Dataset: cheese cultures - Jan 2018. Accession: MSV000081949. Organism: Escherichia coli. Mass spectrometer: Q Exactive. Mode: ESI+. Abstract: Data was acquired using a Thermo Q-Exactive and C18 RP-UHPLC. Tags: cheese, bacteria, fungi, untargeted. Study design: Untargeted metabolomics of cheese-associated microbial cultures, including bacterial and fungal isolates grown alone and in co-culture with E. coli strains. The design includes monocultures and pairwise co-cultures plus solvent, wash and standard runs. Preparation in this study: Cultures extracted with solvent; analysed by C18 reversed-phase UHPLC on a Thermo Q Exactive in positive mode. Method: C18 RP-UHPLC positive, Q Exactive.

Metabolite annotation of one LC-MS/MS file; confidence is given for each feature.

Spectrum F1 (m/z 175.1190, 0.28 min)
50-100%: 70.0654 [C4H8N+]	175.1189 [C6H15N4O2+ (precursor)]	60.0560	116.0706 [C5H10NO2+ from *CCCC(N)C(=O)O] | 15-50%: 130.0974 [C5H12N3O+ (CH3NO lost)]	158.0924 [C6H12N3O2+ (NH3 lost)] | 0-15%: 112.0869 [C5H10N3+ (CH5NO2 lost)]	72.0810 [C4H10N+]	157.1084 [C6H13N4O+ (H2O lost)]	84.0808	115.0866 [C5H11N2O+ (CH4N2O lost)]	71.0687
[M+H]+ of Arginine (C6H14N4O2); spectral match. N=C(N)NCCCC(N)C(=O)O No standard was run, so an isomer is possible.

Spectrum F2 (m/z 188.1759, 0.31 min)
50-100%: 188.1757 [C9H22N3O+ (precursor)]	171.1492 [C9H19N2O+ (NH3 lost)] | 15-50%: 72.0811 [C4H10N+]	114.0914 [C6H12NO+ (C3H10N2 lost)]	84.0809 [C5H10N+]	100.0757 [C5H10NO+ (C4H12N2 lost)]	130.0863	58.0656 [C3H8N+] | 0-15%: 112.1121 [C7H14N+ (C2H8N2O lost)]	131.1179 [C6H15N2O+ (C3H7N lost)]	126.0913	116.0707	70.0654 [C4H8N+]	60.0812	117.1023 [C5H13N2O+ (C4H9N lost)]	143.1182 [C7H15N2O+ (C2H7N lost)]	129.1023 [C6H13N2O+ (C3H9N lost)]	72.0446 [C3H6NO+]	144.1383	170.1654 [C9H20N3+ (H2O lost)]	129.1385 [C7H17N2+ (C2H5NO lost)]	147.1125	172.1542	60.0561
[M+H]+, C9H21N3O, CC(=O)NCCCNCCCCN, N1-Acetylspermidine [level 2] Alternative with the same formula: N8-Acetylspermidine (CC(O)=NCCCCNCCCN).

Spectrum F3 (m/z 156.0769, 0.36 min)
50-100%: 110.0713 [C5H8N3+ histidine immonium] | 15-50%: 156.0768 [C6H10N3O2+ (precursor)] | 0-15%: 111.0553	95.0604 [C5H7N2+ (CH3NO2 lost)]	83.0605 [C4H7N2+ from *Cc1cnc[nH]1]	111.0747	72.0811	85.0761	93.0447 [C5H5N2+ (CH5NO2 lost)]	109.0397
Level 2: histidine | C6H9N3O2 | [M+H]+ | NC(Cc1cnc[nH]1)C(=O)O

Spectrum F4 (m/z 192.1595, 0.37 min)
50-100%: 192.1595 [C9H22NO3+ (precursor)]	174.1489 [C9H20NO2+ (H2O lost)] | 15-50%: 98.0964 [C6H12N+ (C3H10O3 lost)]	156.1384 [C9H18NO+ (2 H2O lost)] | 0-15%: 116.1070 [C6H14NO+ (C3H8O2 lost)]	59.0496 [C3H7O+]	175.1524	114.0914 [C6H12NO+ (C3H10O2 lost)]	81.0700 [C6H9+]	70.0654	138.1275 [C9H16N+ (3 H2O lost)]	96.0807 [C6H10N+ (C3H12O3 lost)]	134.1174	55.0547
Putatively Triisopropanolamine (C9H21NO3, [M+H]+): CC(O)CN(CC(C)O)CC(C)O Stereochemistry is not determined.

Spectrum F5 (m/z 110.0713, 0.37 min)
50-100%: 110.0713 [C5H8N3+ (precursor)]	83.0605 [C4H7N2+ (HCN lost)] | 15-50%: 93.0448 [C5H5N2+ (NH3 lost)] | 0-15%: 82.0527	56.0500 [C3H6N+ (C2H2N2 lost)]	81.0449 [C4H5N2+ (CH3N lost)]	87.0042	55.0548	82.0651	94.0480
Ion formula C5H8N3+; adduct and structure open. May be an in-source fragment.

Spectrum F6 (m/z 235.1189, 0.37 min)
50-100%: 235.1190 [C11H15N4O2+ (precursor)] | 15-50%: 110.0713 [C5H8N3+] | 0-15%: 70.0654 [C4H8N+]	162.1028 [C9H12N3+ (C2H3NO2 lost)]	166.0613 [C7H8N3O2+ (C4H7N lost)]	207.1242 [C10H15N4O+ (CO lost)]	80.9481	84.0808	194.0219	129.1021	60.0449	82.9449	217.1090 [C11H13N4O+ (H2O lost)]	82.0525	138.0663 [C6H8N3O+ (C5H7NO lost)]	130.0496	130.0860	147.1129	177.0251	147.0769	74.0602	98.9190	115.0367	84.0445	72.0810
Formula C11H14N4O2, ion [M+H]+. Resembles Cyclo(his-pro) (O=C1NC(Cc2cnc[nH]2)C(=O)N2CCCC12) but not peak for peak; possibly an isomer.

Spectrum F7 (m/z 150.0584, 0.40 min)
50-100%: 104.0528 [C4H10NS+ (CH2O2 lost)]	56.0500 [C3H6N+ (C2H6O2S lost)]	133.0318 [C5H9O2S+ (NH3 lost)] | 15-50%: 61.0111 [C2H5S+ (C3H7NO2 lost)]	102.0550 [C4H8NO2+ (CH4S lost)] | 0-15%: 87.0264 [C4H7S+ (CH5NO2 lost)]	150.0589 [C5H12NO2S+ (precursor)]	120.0032	74.0603 [C3H8NO+ (C2H4OS lost)]	62.9821	90.9032	74.0239 [C2H4NO2+ (C3H8S lost)]	105.0565	128.0193	85.0285 [C4H5O2+ (CH7NS lost)]	131.9297	134.0354	84.0445 [C4H6NO+ (CH6OS lost)]
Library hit: Methionine; C5H11NO2S; [M+H]+; CSCCC(N)C(=O)O. A positional isomer or stereoisomer could give the same spectrum. Class: Carboxylic acids and derivatives.

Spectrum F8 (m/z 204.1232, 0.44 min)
50-100%: 85.0285 [C4H5O2+] | 15-50%: 204.1231 [C9H18NO4+ (precursor)]	60.0812 [C3H10N+] | 0-15%: 145.0495 [C6H9O4+ (C3H9N lost)]	144.1019
Ion formula C9H18NO4+; adduct and structure open.

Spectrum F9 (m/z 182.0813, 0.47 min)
50-100%: 136.0757 [C8H10NO+ (CH2O2 lost)] | 15-50%: 165.0546 [C9H9O3+ (NH3 lost)]	123.0440 [C7H7O2+ (C2H5NO lost)]	119.0491 [C8H7O+ (CH5NO2 lost)]	147.0440 [C9H7O2+ (H2O + NH3 lost)] | 0-15%: 91.0542 [C7H7+ (C2H5NO3 lost)]	137.0792	182.0809 [C9H12NO3+ (precursor)]	95.0491 [C6H7O+ (C3H5NO2 lost)]
Neutral formula C9H11NO3 ([M+H]+); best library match Tyrosine, SMILES NC(Cc1ccc(O)cc1)C(=O)O. Stereochemistry is not determined.

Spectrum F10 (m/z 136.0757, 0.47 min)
50-100%: 91.0542 [C7H7+ (CH3NO lost)]	136.0757 [C8H10NO+ (precursor)]	119.0492 [C8H7O+ (NH3 lost)] | 0-15%: 92.0575	118.0651 [C8H8N+ (H2O lost)]	120.0524	109.0648	107.0491
Ion formula C8H10NO+; adduct and structure open. May be an in-source fragment.

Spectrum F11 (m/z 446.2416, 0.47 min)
50-100%: 244.1656 [C11H22N3O3+]	129.1022 [C6H13N2O+]	70.0654 [C4H8N+] | 15-50%: 446.2430 [C19H36N5O5S+ (precursor)]	147.1128 [C6H15N2O2+]	84.0809 [C5H10N+]	226.1551 [C11H20N3O2+] | 0-15%: 175.0900 [C7H15N2OS+]	104.0528 [C4H10NS+]	130.0862 [C6H12NO2+]	130.0686 [C6H12NS+]	101.1074 [C5H13N2+]	315.2026 [C14H27N4O4+]	245.1688	228.1706 [C11H22N3O2+]	203.0849	176.0659 [C5H10N3O4+]	209.1283	226.0451	141.1021	201.0873	56.0500	80.9480	96.9219	116.0706	158.0634	227.1392
C19H36N5O5S+; most likely C19H35N5O5S as [M+H]+. No structure assigned. Likely class: Polypeptides.
Ranked candidates for C19H35N5O5S [M+H]+: 23% CSCCC(N)C(=O)NC(C)C(=O)N1CCCC1C(=O)NC(CCCCN)C(=O)O (in silico); 77% not listed

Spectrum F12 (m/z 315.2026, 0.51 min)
50-100%: 70.0655 [C4H8N+ pyrrolinium (proline/pyrrolidine immonium)]	315.2029 [C14H27N4O4+ (precursor)]	244.1656 [C11H22N3O3+ from *N1CCCC1C(=O)NC(CCCCN)C(=O)O]	141.1023 [C7H13N2O+ from *C1CCCN1C(=O)C(C)N]	147.1129 [C6H15N2O2+ from *NC(CCCCN)C(=O)O]	84.0809 [C5H10N+] | 15-50%: 129.1023 [C6H13N2O+]	110.0713	130.0863 [C6H12NO2+ from *C(CCCCN)C(=O)O]	169.0972 [C8H13N2O2+ from *C(=O)C1CCCN1C(=O)C(C)N]	226.1552 [C11H20N3O2+ (C3H7NO2 lost)]	80.9480 | 0-15%: 156.0770	101.1074 [C5H13N2+]	82.9451	245.1689	297.1919 [C14H25N4O3+ (H2O lost)]	184.9797	183.1493	209.1281 [C11H17N2O2+]	86.0965	116.0706 [C5H10NO2+]	88.0394	71.0689	272.1713	227.1389 [C11H19N2O3+ (C3H8N2O lost)]	142.1061	148.1167	235.1189	84.0445
C14H26N4O4, seen as [M+H]+. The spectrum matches alanylprolyllysine, CC(N)C(=O)N1CCCC1C(=O)NC(CCCCN)C(=O)O (MSI level 2). (Organic Polymers > Polypeptides)

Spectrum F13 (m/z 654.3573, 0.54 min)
50-100%: 110.0713 [C5H8N3+]	84.0809 [C5H10N+]	227.1140 [C9H15N4O3+] | 15-50%: 209.1034 [C9H13N4O2+]	129.1022 [C6H13N2O+] | 0-15%: 654.3566 [C28H48N9O9+ (precursor)]	156.0769 [C6H10N3O2+]	86.0965 [C5H12N+]	181.1084 [C8H13N4O+]	176.1182 [C10H14N3+]	138.0665 [C6H8N3O+]	397.2192	290.1606	400.2547	240.1340 [C11H18N3O3+]	101.1073	221.1404	176.0663	228.1167	251.1494	258.1437	143.1178	141.1023	308.1712	166.0615	197.1651	241.1181	428.2505	111.0747	169.1696
C28H48N9O9+; most likely C28H47N9O9 as [M+H]+. No structure assigned. Likely class: Polypeptides.

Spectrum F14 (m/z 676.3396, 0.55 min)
50-100%: 676.3389 [C28H47N9NaO9+ (precursor)]	110.0713 [C5H8N3+]	211.1051	80.9481	419.2036 | 15-50%: 330.1538	302.1570	355.1576	231.1234	348.1636	468.2426	129.1022 [C6H13N2O+]	176.0662	559.2943	422.2390 | 0-15%: 319.1379	178.0592	254.1622	96.9219	327.0901	200.0407	82.9451	84.0811 [C5H10N+]	561.2385 [C22H34N8NaO8+]	175.0461	237.0477	62.9819	286.1632	141.1779
C28H47N9NaO9+; most likely C28H47N9O9 as [M+Na]+. No structure assigned. Likely class: Polypeptides. This ion alone may not settle the call.

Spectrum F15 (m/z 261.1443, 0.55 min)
50-100%: 131.0816 [C5H11N2O2+]	113.0597 [C6H9O2+] | 15-50%: 114.0550 [C5H8NO2+]	86.0965 [C5H12N+]	116.0706 [C5H10NO2+]	86.0602 [C4H8NO+]	149.0922 [C5H13N2O3+]	70.0655 [C4H8N+] | 0-15%: 95.0492 [C6H7O+]	132.0655 [C5H10NO3+]	68.0498 [C4H6N+]	85.0761 [C4H9N2+]	148.0604 [C5H10NO4+]	261.1447 [C11H21N2O5+ (precursor)]	67.0546 [C5H7+]	71.0494 [C4H7O+]	85.0650	132.0851	84.0809
Ion formula C11H21N2O5+; adduct and structure open. Likely class: Carboxylic acids and derivatives. May be an in-source fragment.

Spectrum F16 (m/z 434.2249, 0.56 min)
50-100%: 234.1085 [C8H16N3O5+]	173.1286 [C8H17N2O2+]	147.0764 [C5H11N2O3+] | 15-50%: 60.0448 [C2H6NO+]	130.0499 [C5H8NO3+]	217.0820 [C8H13N2O5+]	86.0965 [C5H12N+]	201.1233 [C9H17N2O3+]	199.0714 [C8H11N2O4+]	216.0980 [C8H14N3O4+] | 0-15%: 105.0659 [C3H9N2O2+]	170.0447 [C7H8NO4+]	87.0554 [C3H7N2O+]	80.9480	70.0291 [C3H4NO+]	84.0445 [C4H6NO+]	82.9450	288.1553 [C12H22N3O5+]	101.0711 [C4H9N2O+]	235.1118	181.0609 [C8H9N2O3+]	416.2138	128.1072	171.0768	189.0867	174.1326
C17H32N5O8+; most likely C17H31N5O8 as [M+H]+. No structure assigned. Likely class: Polypeptides.
Ranked candidates for C17H31N5O8 [M+H]+: 8% CCC(C)C(NC(=O)C(N)CO)C(=O)NC(CO)C(=O)NC(CCC(N)=O)C(=O)O (in silico); 7% CC(C)CC(NC(=O)C(N)CO)C(=O)NC(CO)C(=O)NC(CCC(N)=O)C(=O)O (in silico); 85% not listed

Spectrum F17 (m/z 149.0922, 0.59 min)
50-100%: 70.0654 [C4H8N+ (CH5NO3 lost)]	116.0706 | 15-50%: 86.0601 [C4H8NO+ (CH5NO2 lost)]	114.0550 [C5H8NO2+ (H2O + NH3 lost)]	131.0815 [C5H11N2O2+ (H2O lost)] | 0-15%: 68.0498 [C4H6N+ (CH7NO3 lost)]	132.0655 [C5H10NO3+ (NH3 lost)]	104.0528	56.0500	84.0445	71.0687	90.9032	133.0318
Ion formula C5H13N2O3+; adduct and structure open. Likely class: Carboxylic acids and derivatives.

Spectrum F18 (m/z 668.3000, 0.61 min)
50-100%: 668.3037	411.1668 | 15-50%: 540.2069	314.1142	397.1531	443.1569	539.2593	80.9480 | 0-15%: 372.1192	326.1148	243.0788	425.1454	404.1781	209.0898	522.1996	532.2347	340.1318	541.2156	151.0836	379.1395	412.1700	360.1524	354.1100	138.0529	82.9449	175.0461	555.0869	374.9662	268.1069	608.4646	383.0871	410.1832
No annotation.
